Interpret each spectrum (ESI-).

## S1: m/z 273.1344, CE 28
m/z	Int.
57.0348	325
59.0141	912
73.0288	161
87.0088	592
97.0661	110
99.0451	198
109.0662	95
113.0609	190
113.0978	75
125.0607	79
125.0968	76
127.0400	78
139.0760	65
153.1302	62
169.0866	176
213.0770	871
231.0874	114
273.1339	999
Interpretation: The ion is C13H21O6-. It comes off at 4.0 min.
Peak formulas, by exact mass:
  57.0348 C3H5O-
  59.0141 C2H3O2-
  73.0288 C3H5O2-
  87.0088 C3H3O3-
  97.0661 C6H9O-
  99.0451 C5H7O2-
  109.0662 C7H9O-
  113.0609 C6H9O2-
  113.0978 C7H13O-
  125.0607 C7H9O2-
  125.0968 C8H13O-
  127.0400 C6H7O3-
  139.0760 C8H11O2-
  169.0866 C9H13O3-
  213.0770 C10H13O5- (loss of C3H8O)
  231.0874 C10H15O6- (loss of C3H6)
  273.1339 C13H21O6- precursor

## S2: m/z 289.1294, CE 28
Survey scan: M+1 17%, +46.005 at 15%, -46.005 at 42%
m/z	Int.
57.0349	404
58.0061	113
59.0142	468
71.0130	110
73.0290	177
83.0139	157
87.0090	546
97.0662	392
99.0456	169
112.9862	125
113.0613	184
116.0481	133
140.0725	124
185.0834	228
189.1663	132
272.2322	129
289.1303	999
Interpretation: Tentative composition C13H21O7-. It comes off at 4.0 min.
Peak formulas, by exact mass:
  57.0349 C3H5O-
  59.0142 C2H3O2-
  71.0130 C3H3O2-
  73.0290 C3H5O2-
  83.0139 C4H3O2-
  87.0090 C3H3O3-
  97.0662 C6H9O-
  99.0456 C5H7O2-
  113.0613 C6H9O2-
  289.1303 C13H21O7- precursor

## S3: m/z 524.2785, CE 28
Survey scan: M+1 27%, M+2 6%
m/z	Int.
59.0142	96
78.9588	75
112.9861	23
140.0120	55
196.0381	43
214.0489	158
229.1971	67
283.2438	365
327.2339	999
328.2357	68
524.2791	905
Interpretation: [M-H]- of LPE 22:6, C27H44NO7P (rule-based lipid annotation). It comes off at 4.0 min.
Peak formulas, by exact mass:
  59.0142 C2H3O2-
  78.9588 O3P-
  140.0120 C2H7NO4P-
  196.0381 C5H11NO5P-
  214.0489 C5H13NO6P-
  229.1971 C17H25-
  283.2438 C21H31-
  327.2339 C22H31O2-
  524.2791 C27H43NO7P- precursor

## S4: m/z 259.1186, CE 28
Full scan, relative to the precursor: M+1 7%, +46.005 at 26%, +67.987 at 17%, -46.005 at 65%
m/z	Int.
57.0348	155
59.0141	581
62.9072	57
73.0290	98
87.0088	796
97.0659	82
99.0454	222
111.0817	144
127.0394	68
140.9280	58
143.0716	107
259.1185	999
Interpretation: The ion is C12H19O6-. It comes off at 4.0 min.
Peak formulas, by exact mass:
  57.0348 C3H5O-
  59.0141 C2H3O2-
  73.0290 C3H5O2-
  87.0088 C3H3O3-
  97.0659 C6H9O-
  99.0454 C5H7O2-
  111.0817 C7H11O-
  127.0394 C6H7O3-
  143.0716 C7H11O3-
  259.1185 C12H19O6- precursor

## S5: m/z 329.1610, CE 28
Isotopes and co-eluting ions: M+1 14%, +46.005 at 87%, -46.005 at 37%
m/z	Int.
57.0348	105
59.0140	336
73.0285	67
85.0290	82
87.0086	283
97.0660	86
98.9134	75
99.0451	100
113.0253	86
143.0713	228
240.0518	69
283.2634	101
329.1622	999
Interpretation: Tentative composition C16H25O7-. It comes off at 4.0 min.
Peak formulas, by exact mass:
  57.0348 C3H5O-
  59.0140 C2H3O2-
  85.0290 C4H5O2-
  87.0086 C3H3O3-
  97.0660 C6H9O-
  99.0451 C5H7O2-
  113.0253 C5H5O3-
  143.0713 C7H11O3-
  329.1622 C16H25O7- precursor

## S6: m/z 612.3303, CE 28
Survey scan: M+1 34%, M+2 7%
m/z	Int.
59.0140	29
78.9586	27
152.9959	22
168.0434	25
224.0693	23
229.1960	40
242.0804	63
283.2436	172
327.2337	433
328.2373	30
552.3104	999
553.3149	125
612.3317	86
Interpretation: LPC 22:6, C30H50NO7P, [M+HCOO]-; lysophosphatidylcholine by its class-specific fragments. It comes off at 4.0 min.
Peak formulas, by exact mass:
  229.1960 C17H25-
  242.0804 C7H17NO6P-
  283.2436 C21H31-
  327.2337 C22H31O2-
  552.3104 C29H47NO7P- (loss of C2H4O2)
  612.3317 C31H51NO9P- precursor

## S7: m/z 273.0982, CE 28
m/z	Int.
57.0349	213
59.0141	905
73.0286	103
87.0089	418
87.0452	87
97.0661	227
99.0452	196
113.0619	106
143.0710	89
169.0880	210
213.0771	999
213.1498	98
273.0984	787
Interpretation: The ion is C12H17O7-. It comes off at 4.0 min.
Peak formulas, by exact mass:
  57.0349 C3H5O-
  59.0141 C2H3O2-
  73.0286 C3H5O2-
  87.0089 C3H3O3-
  87.0452 C4H7O2-
  97.0661 C6H9O-
  99.0452 C5H7O2-
  113.0619 C6H9O2-
  143.0710 C7H11O3-
  169.0880 C9H13O3-
  213.0771 C10H13O5- (loss of C2H4O2)
  273.0984 C12H17O7- precursor

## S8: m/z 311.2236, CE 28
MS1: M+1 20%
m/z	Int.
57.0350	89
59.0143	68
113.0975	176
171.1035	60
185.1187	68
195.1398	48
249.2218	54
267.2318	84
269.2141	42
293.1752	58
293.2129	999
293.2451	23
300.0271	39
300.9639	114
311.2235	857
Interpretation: Ion C18H31O4-, likely [M-H]- of C18H32O4; structure open. It comes off at 4.0 min.
Peak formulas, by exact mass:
  57.0350 C3H5O-
  59.0143 C2H3O2-
  113.0975 C7H13O-
  171.1035 C9H15O3-
  185.1187 C10H17O3-
  195.1398 C12H19O2-
  249.2218 C17H29O- (loss of CH2O3)
  293.2129 C18H29O3- (loss of H2O)
  311.2235 C18H31O4- precursor

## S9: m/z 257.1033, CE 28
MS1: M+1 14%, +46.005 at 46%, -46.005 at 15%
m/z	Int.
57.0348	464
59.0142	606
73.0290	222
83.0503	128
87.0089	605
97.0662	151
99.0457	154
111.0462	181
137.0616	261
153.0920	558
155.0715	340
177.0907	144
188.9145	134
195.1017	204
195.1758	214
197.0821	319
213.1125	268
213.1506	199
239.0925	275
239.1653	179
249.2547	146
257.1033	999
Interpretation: The ion is C12H17O6-. It comes off at 4.1 min.
Peak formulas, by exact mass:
  57.0348 C3H5O-
  59.0142 C2H3O2-
  73.0290 C3H5O2-
  83.0503 C5H7O-
  87.0089 C3H3O3-
  97.0662 C6H9O-
  99.0457 C5H7O2-
  111.0462 C6H7O2-
  137.0616 C8H9O2-
  153.0920 C9H13O2-
  155.0715 C8H11O3-
  197.0821 C10H13O4- (loss of C2H4O2)
  239.0925 C12H15O5- (loss of H2O)
  257.1033 C12H17O6- precursor

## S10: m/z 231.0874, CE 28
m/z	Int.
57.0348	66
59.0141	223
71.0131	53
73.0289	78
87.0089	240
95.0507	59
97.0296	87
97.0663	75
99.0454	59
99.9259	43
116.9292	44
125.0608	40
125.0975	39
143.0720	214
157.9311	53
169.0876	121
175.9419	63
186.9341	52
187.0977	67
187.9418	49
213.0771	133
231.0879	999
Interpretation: The ion is C10H15O6-. It comes off at 4.1 min.
Peak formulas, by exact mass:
  57.0348 C3H5O-
  59.0141 C2H3O2-
  71.0131 C3H3O2-
  73.0289 C3H5O2-
  87.0089 C3H3O3-
  95.0507 C6H7O-
  97.0296 C5H5O2-
  97.0663 C6H9O-
  99.0454 C5H7O2-
  125.0608 C7H9O2-
  125.0975 C8H13O-
  143.0720 C7H11O3- (loss of C3H4O3)
  169.0876 C9H13O3- (loss of CH2O3)
  187.0977 C9H15O4- (loss of CO2)
  213.0771 C10H13O5- (loss of H2O)
  231.0879 C10H15O6- precursor

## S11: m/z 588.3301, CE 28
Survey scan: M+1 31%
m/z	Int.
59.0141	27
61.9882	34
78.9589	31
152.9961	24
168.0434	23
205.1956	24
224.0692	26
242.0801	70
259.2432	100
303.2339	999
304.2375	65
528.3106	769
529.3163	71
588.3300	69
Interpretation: [M+HCOO]- of LPC 20:4, C28H50NO7P (rule-based lipid annotation). It comes off at 4.1 min.
Peak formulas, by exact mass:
  242.0801 C7H17NO6P-
  259.2432 C19H31-
  303.2339 C20H31O2-
  528.3106 C27H47NO7P- (loss of C2H4O2)
  588.3300 C29H51NO9P- precursor

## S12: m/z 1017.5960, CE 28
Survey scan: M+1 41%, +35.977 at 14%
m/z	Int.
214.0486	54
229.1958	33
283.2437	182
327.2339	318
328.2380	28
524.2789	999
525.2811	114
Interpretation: Unknown. It comes off at 4.1 min.

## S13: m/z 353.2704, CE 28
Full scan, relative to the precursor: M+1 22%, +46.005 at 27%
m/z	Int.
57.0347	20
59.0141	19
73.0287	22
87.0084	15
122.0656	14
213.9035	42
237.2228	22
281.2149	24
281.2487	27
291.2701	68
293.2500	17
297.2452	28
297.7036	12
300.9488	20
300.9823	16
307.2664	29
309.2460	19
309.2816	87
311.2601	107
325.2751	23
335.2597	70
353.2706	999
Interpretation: The ion is C21H37O4-. It comes off at 4.1 min.
Peak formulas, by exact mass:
  57.0347 C3H5O-
  59.0141 C2H3O2-
  73.0287 C3H5O2-
  87.0084 C3H3O3-
  237.2228 C16H29O-
  281.2487 C18H33O2- (loss of C3H4O2)
  291.2701 C20H35O- (loss of CH2O3)
  293.2500 C19H33O2- (loss of C2H4O2)
  297.2452 C18H33O3- (loss of C3H4O)
  309.2816 C20H37O2- (loss of CO2)
  311.2601 C19H35O3- (loss of C2H2O)
  325.2751 C20H37O3- (loss of CO)
  335.2597 C21H35O3- (loss of H2O)
  353.2706 C21H37O4- precursor

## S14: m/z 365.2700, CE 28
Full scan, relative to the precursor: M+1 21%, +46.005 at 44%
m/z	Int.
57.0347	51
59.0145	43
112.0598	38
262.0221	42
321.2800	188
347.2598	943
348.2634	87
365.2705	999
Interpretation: The ion is C22H37O4-. Likely class: Fatty Acyls. It comes off at 4.1 min.
Peak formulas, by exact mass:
  57.0347 C3H5O-
  59.0145 C2H3O2-
  321.2800 C21H37O2- (loss of CO2)
  347.2598 C22H35O3- (loss of H2O)
  365.2705 C22H37O4- precursor

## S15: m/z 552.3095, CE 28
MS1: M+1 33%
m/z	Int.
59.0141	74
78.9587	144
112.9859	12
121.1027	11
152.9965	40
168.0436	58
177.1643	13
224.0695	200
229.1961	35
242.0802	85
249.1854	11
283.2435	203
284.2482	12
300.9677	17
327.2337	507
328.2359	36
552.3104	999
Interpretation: The ion is C29H47NO7P-. It comes off at 4.1 min.
Peak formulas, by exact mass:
  59.0141 C2H3O2-
  78.9587 O3P-
  152.9965 C3H6O5P-
  168.0436 C4H11NO4P-
  224.0695 C7H15NO5P-
  229.1961 C17H25-
  242.0802 C7H17NO6P-
  283.2435 C21H31-
  327.2337 C22H31O2-
  552.3104 C29H47NO7P- precursor

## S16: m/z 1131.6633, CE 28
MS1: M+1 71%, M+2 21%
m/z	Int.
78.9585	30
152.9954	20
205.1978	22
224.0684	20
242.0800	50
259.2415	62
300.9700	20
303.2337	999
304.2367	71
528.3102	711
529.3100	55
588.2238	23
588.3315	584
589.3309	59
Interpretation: Unassigned. It comes off at 4.1 min.

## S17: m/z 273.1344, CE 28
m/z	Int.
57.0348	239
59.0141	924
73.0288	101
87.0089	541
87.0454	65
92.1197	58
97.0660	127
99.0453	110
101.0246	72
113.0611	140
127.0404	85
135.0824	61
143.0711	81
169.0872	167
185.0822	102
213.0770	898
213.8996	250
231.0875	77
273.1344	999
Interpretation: The ion is C13H21O6-. It comes off at 4.2 min.
Peak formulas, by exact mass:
  57.0348 C3H5O-
  59.0141 C2H3O2-
  73.0288 C3H5O2-
  87.0089 C3H3O3-
  87.0454 C4H7O2-
  97.0660 C6H9O-
  99.0453 C5H7O2-
  101.0246 C4H5O3-
  113.0611 C6H9O2-
  127.0404 C6H7O3-
  135.0824 C9H11O-
  143.0711 C7H11O3-
  169.0872 C9H13O3-
  185.0822 C9H13O4- (loss of C4H8O2)
  213.0770 C10H13O5- (loss of C3H8O)
  231.0875 C10H15O6- (loss of C3H6)
  273.1344 C13H21O6- precursor

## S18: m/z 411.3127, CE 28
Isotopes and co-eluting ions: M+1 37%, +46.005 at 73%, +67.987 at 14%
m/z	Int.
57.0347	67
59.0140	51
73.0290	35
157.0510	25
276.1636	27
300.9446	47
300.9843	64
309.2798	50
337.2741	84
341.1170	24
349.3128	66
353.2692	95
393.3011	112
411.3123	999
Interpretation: The ion is C24H43O5-. It comes off at 4.2 min.
Peak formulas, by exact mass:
  57.0347 C3H5O-
  59.0140 C2H3O2-
  73.0290 C3H5O2-
  157.0510 C7H9O4-
  309.2798 C20H37O2-
  337.2741 C21H37O3- (loss of C3H6O2)
  349.3128 C23H41O2- (loss of CH2O3)
  353.2692 C21H37O4- (loss of C3H6O)
  393.3011 C24H41O4- (loss of H2O)
  411.3123 C24H43O5- precursor

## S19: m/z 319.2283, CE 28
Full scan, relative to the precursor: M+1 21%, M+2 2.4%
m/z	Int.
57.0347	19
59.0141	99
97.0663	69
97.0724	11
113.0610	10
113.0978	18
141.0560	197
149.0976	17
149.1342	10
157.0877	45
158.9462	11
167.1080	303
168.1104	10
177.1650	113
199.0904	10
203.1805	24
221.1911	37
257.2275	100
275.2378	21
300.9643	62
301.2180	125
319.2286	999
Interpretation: The ion is C20H31O3-. It comes off at 4.2 min.
Peak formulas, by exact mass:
  57.0347 C3H5O-
  59.0141 C2H3O2-
  97.0663 C6H9O-
  113.0978 C7H13O-
  141.0560 C7H9O3-
  149.0976 C10H13O-
  157.0877 C8H13O3-
  167.1080 C10H15O2-
  177.1650 C13H21-
  203.1805 C15H23-
  221.1911 C15H25O- (loss of C5H6O2)
  257.2275 C19H29- (loss of CH2O3)
  275.2378 C19H31O- (loss of CO2)
  301.2180 C20H29O2- (loss of H2O)
  319.2286 C20H31O3- precursor

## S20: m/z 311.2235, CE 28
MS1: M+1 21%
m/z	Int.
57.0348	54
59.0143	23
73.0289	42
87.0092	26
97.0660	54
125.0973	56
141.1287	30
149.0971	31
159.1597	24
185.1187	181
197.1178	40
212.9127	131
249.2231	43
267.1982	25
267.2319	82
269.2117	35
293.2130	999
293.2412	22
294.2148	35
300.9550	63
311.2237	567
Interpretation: Ion C18H31O4-, likely [M-H]- of C18H32O4; structure open. It comes off at 4.2 min.
Peak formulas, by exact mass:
  57.0348 C3H5O-
  73.0289 C3H5O2-
  97.0660 C6H9O-
  125.0973 C8H13O-
  185.1187 C10H17O3-
  197.1178 C11H17O3-
  249.2231 C17H29O- (loss of CH2O3)
  293.2130 C18H29O3- (loss of H2O)
  311.2237 C18H31O4- precursor

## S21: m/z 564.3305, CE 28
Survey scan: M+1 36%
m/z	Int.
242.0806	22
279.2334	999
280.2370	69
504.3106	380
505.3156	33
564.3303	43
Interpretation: lysophosphatidylcholine; LPC 18:2; C26H50NO7P; [M+HCOO]-. It comes off at 4.2 min.
Peak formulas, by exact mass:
  279.2334 C18H31O2-
  504.3106 C25H47NO7P- (loss of C2H4O2)
  564.3303 C27H51NO9P- precursor

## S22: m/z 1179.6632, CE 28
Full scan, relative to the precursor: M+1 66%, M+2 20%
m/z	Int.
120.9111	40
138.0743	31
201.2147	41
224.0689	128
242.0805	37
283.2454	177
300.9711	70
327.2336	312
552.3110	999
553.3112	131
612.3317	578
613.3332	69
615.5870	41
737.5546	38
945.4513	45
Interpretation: Unknown. It comes off at 4.2 min.

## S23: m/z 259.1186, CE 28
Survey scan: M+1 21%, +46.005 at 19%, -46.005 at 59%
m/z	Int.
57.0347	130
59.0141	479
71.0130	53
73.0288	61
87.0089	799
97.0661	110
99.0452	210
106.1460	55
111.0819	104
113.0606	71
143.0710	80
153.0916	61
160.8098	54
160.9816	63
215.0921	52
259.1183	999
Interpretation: The ion is C12H19O6-. It comes off at 4.2 min.
Peak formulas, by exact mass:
  57.0347 C3H5O-
  59.0141 C2H3O2-
  73.0288 C3H5O2-
  87.0089 C3H3O3-
  97.0661 C6H9O-
  99.0452 C5H7O2-
  111.0819 C7H11O-
  113.0606 C6H9O2-
  143.0710 C7H11O3-
  153.0916 C9H13O2-
  215.0921 C10H15O5- (loss of C2H4O)
  259.1183 C12H19O6- precursor

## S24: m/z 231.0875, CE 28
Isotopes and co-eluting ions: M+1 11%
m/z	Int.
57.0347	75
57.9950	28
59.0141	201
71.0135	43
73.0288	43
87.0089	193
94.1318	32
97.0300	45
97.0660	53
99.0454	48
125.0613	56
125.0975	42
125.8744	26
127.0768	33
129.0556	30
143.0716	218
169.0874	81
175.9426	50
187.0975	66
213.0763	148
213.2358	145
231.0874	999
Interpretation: The ion is C10H15O6-. It comes off at 4.2 min.
Peak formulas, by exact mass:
  57.0347 C3H5O-
  59.0141 C2H3O2-
  71.0135 C3H3O2-
  73.0288 C3H5O2-
  87.0089 C3H3O3-
  97.0300 C5H5O2-
  97.0660 C6H9O-
  99.0454 C5H7O2-
  125.0613 C7H9O2-
  125.0975 C8H13O-
  127.0768 C7H11O2-
  129.0556 C6H9O3-
  143.0716 C7H11O3- (loss of C3H4O3)
  169.0874 C9H13O3- (loss of CH2O3)
  187.0975 C9H15O4- (loss of CO2)
  213.0763 C10H13O5- (loss of H2O)
  231.0874 C10H15O6- precursor

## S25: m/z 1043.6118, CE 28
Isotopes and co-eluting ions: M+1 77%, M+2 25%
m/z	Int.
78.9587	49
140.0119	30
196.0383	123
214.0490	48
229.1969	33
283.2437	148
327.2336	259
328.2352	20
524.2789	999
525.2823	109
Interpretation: No annotation. It comes off at 4.2 min.

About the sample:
Organism: Mus musculus
Instrument: Thermo Q Exactive HF hybrid Orbitrap
Material: liver
Medium: standard chow diet
Dataset: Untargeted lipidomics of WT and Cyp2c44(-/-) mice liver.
